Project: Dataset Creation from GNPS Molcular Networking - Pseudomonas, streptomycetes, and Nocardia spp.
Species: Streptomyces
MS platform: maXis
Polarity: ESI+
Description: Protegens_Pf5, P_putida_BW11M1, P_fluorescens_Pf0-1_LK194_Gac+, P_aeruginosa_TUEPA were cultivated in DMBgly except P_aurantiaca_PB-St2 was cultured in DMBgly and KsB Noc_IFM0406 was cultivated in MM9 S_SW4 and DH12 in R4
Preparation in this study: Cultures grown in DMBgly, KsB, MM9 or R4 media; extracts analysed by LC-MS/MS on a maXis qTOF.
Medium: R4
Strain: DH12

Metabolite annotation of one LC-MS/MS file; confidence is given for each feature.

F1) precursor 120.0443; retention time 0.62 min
65.039=79 (C5H5+),
66.042=5,
72.081=5,
78.985=46,
79.985=4,
80.993=3,
92.050=100 (C6H6N+),
93.052=3,
96.995=26,
97.995=3,
102.013=2,
105.045=2,
110.060=4,
120.045=9 (C7H6NO+ precursor)
Annotation?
Ion formula C7H6NO+; adduct and structure open. Estimated probability 1.00.

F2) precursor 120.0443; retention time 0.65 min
60.974=2,
65.039=80 (C5H5+),
66.042=4,
72.081=5,
78.985=45,
80.993=3,
92.050=100 (C6H6N+),
93.053=6,
96.995=19,
98.993=2,
120.045=13 (C7H6NO+ precursor)
Annotation?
Ion formula C7H6NO+; adduct and structure open. Estimated probability 1.00.

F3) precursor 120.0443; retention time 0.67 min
65.038=78 (C5H5+),
72.081=5,
78.985=39,
79.985=2,
90.988=2,
92.050=100 (C6H6N+),
93.053=4,
96.995=24,
110.060=3,
120.044=13 (C7H6NO+ precursor)
Which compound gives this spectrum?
Ion formula C7H6NO+; adduct and structure open. Estimated probability 1.00.

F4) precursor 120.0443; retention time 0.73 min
65.038=83 (C5H5+),
66.042=4,
72.081=5,
78.985=41,
90.988=3,
92.050=100 (C6H6N+),
93.053=5,
96.995=23,
105.045=3,
120.045=18 (C7H6NO+ precursor)
What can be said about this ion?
Ion formula C7H6NO+; adduct and structure open. Estimated probability 1.00.

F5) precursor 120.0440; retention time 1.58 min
65.039=74 (C5H5+),
66.042=5,
72.081=8,
78.985=56,
79.984=3,
80.993=3,
92.050=100 (C6H6N+),
93.053=10,
96.995=15,
110.060=3,
120.045=13 (C7H6NO+ precursor)
Best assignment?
Ion formula C7H6NO+; adduct and structure open. Estimated probability 1.00.

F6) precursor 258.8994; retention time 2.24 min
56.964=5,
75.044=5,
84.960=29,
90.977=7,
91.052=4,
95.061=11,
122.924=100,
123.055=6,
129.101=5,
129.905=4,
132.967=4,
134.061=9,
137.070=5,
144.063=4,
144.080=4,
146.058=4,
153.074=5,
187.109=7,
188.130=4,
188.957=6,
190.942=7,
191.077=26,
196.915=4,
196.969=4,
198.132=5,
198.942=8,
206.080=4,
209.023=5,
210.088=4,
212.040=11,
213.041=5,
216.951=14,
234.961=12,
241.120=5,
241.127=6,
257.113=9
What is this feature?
No annotation.

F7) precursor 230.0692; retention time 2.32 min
70.065=8,
83.073=2,
108.012=18 (C2H6NO2S+),
120.012=26 (C3H6NO2S+),
126.022=40 (C2H8NO3S+),
138.022=100 (C3H8NO3S+),
139.025=4,
140.018=4,
164.038=14 (C5H10NO3S+),
212.059=2 (C6H14NO5S+),
230.070=6 (C6H16NO6S+ precursor)
Identity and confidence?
Putatively TES (C6H15NO6S, [M+H]+): O=S(=O)(O)CCNC(CO)(CO)CO A positional isomer or stereoisomer could give the same spectrum.

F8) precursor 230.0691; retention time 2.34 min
70.065=3,
108.012=18 (C2H6NO2S+),
120.012=23 (C3H6NO2S+),
126.022=40 (C2H8NO3S+),
138.022=100 (C3H8NO3S+),
139.025=4,
140.018=4,
164.038=14 (C5H10NO3S+),
230.070=4 (C6H16NO6S+ precursor)
Annotation?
Neutral formula C6H15NO6S ([M+H]+); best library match TES, SMILES O=S(=O)(O)CCNC(CO)(CO)CO.

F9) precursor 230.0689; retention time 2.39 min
70.065=2,
108.012=17 (C2H6NO2S+),
116.071=5,
120.012=23 (C3H6NO2S+),
126.022=40 (C2H8NO3S+),
138.022=100 (C3H8NO3S+),
139.025=4,
140.018=5,
164.038=15 (C5H10NO3S+),
230.070=4 (C6H16NO6S+ precursor)
Annotation?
Level 2: TES | C6H15NO6S | [M+H]+ | O=S(=O)(O)CCNC(CO)(CO)CO

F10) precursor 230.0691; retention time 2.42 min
70.065=6,
108.012=16 (C2H6NO2S+),
116.071=12,
118.086=3,
120.012=22 (C3H6NO2S+),
126.022=38 (C2H8NO3S+),
138.022=100 (C3H8NO3S+),
139.025=5,
140.018=4,
164.038=14 (C5H10NO3S+),
230.070=3 (C6H16NO6S+ precursor)
Annotation?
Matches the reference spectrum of TES. Formula C6H15NO6S, ion [M+H]+, structure O=S(=O)(O)CCNC(CO)(CO)CO. Stereochemistry is not determined.

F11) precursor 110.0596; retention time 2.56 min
65.039=4 (C5H5+),
67.042=12,
68.048=1,
80.050=5 (C5H6N+),
81.057=1,
82.065=16 (C5H8N+),
83.061=1,
83.068=1,
92.050=6 (C6H6N+),
94.029=4 (C5H4NO+),
95.036=1,
108.044=1,
110.060=100 (C6H8NO+ precursor)
Annotation?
C6H8NO+; most likely C6H7NO as [M+H]+. No structure assigned. Class: Pyridines and derivatives. Estimated probability 0.95.
Ranked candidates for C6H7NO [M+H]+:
  3-Hydroxy-2-methylpyridine, Cc1ncccc1O 0.14
  6-Methyl-3-hydroxypyridine, Cc1ccc(O)cn1 0.04
  not listed 0.82

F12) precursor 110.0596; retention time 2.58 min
65.039=4 (C5H5+),
67.042=13,
68.048=1,
80.050=5 (C5H6N+),
81.057=1,
82.065=16 (C5H8N+),
83.061=1,
83.068=1,
92.050=6 (C6H6N+),
94.029=4 (C5H4NO+),
95.036=1,
108.045=1,
110.060=100 (C6H8NO+ precursor)
Annotation?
C6H8NO+; most likely C6H7NO as [M+H]+. No structure assigned. Estimated probability 0.95.
Ranked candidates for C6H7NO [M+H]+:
  3-Hydroxy-2-methylpyridine, Cc1ncccc1O 0.14
  6-Methyl-3-hydroxypyridine, Cc1ccc(O)cn1 0.04
  not listed 0.82

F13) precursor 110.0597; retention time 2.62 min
65.039=5 (C5H5+),
67.042=13,
68.048=1,
80.050=6 (C5H6N+),
81.057=1,
82.065=16 (C5H8N+),
83.061=1,
83.069=1,
92.050=6 (C6H6N+),
93.056=1,
94.029=4 (C5H4NO+),
95.037=1,
108.045=1,
110.060=100 (C6H8NO+ precursor)
Best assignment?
Ion formula C6H8NO+; adduct and structure open. Class: Pyridines and derivatives. Estimated probability 1.00.

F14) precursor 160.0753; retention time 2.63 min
70.065=6,
72.081=3,
91.054=1,
105.070=3,
115.054=22 (C9H7+),
116.057=2,
117.058=14 (C8H7N+•),
118.065=6 (C8H8N+),
130.065=60 (C9H8N+),
131.072=12,
132.081=66 (C9H10N+),
133.085=9,
142.065=9 (C10H8N+),
143.073=12 (C10H9N+•),
144.077=2,
147.079=2,
160.076=100 (C10H10NO+ precursor)
What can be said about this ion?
Ion formula C10H10NO+; adduct and structure open. Class: Quinolines and derivatives. Estimated probability 1.00.

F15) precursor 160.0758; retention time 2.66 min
70.065=7,
72.081=4,
83.013=2,
91.054=2,
97.029=2,
105.070=4 (C8H9+),
115.054=24 (C9H7+),
116.058=3,
117.057=14 (C8H7N+•),
118.065=7 (C8H8N+),
130.065=55 (C9H8N+),
131.072=11,
132.081=73 (C9H10N+),
133.084=7,
142.065=8 (C10H8N+),
143.061=2,
143.073=11 (C10H9N+•),
144.075=1,
160.076=100 (C10H10NO+ precursor)
Which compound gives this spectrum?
Ion formula C10H10NO+; adduct and structure open. Estimated probability 1.00.

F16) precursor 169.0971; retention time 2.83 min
70.065=100 (C4H8N+),
71.050=3,
71.068=4,
72.044=22 (C3H6NO+),
72.081=4 (C4H10N+),
82.065=3,
84.081=11 (C5H10N+),
84.960=25,
86.061=5 (C4H8NO+),
96.082=7 (C6H10N+),
98.060=17 (C5H8NO+),
98.096=3,
100.076=3,
104.057=2,
112.076=4,
121.084=5,
122.085=4,
124.076=4,
129.101=4,
134.059=2,
141.102=3,
169.097=11 (C8H13N2O2+ precursor)
Annotation?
Ion formula C8H13N2O2+; adduct and structure open. Estimated probability 0.96.

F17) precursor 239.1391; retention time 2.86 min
70.065=4,
81.034=3,
82.065=2,
85.029=2,
86.096=4,
88.076=3,
89.061=3,
110.060=4 (C6H8NO+),
124.076=4,
134.060=32 (C8H8NO+),
135.066=2,
140.072=9 (C7H10NO2+),
151.088=3,
152.071=100 (C8H10NO2+),
153.075=8,
178.089=3,
193.134=4 (C11H17N2O+),
197.129=2,
206.082=12,
207.151=4,
210.112=2,
239.140=27 (C12H19N2O3+ precursor)
Annotation?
C12H19N2O3+; most likely C12H18N2O3 as [M+H]+. No structure assigned. Estimated probability 0.94.
Ranked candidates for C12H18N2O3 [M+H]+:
  CCCC(=O)NCc1c(CO)cnc(C)c1O (in silico) 0.07
  Cc1ncc(CO)c(CNC(=O)C(C)C)c1O 0.05
  not listed 0.88

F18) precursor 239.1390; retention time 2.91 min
86.097=3,
88.076=2,
97.028=2,
124.076=5 (C7H10NO+),
134.060=35 (C8H8NO+),
135.064=3,
140.071=11 (C7H10NO2+),
151.087=5 (C8H11N2O+),
152.071=100 (C8H10NO2+),
153.075=9,
169.097=2,
206.082=8,
207.150=3,
221.128=2,
239.139=22 (C12H19N2O3+ precursor)
What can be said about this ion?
C12H19N2O3+; most likely C12H18N2O3 as [M+H]+. No structure assigned. Estimated probability 0.96.
Ranked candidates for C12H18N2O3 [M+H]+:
  CCCC(=O)NCc1c(CO)cnc(C)c1O (in silico) 0.07
  Cc1ncc(CO)c(CNC(=O)C(C)C)c1O 0.05
  not listed 0.88
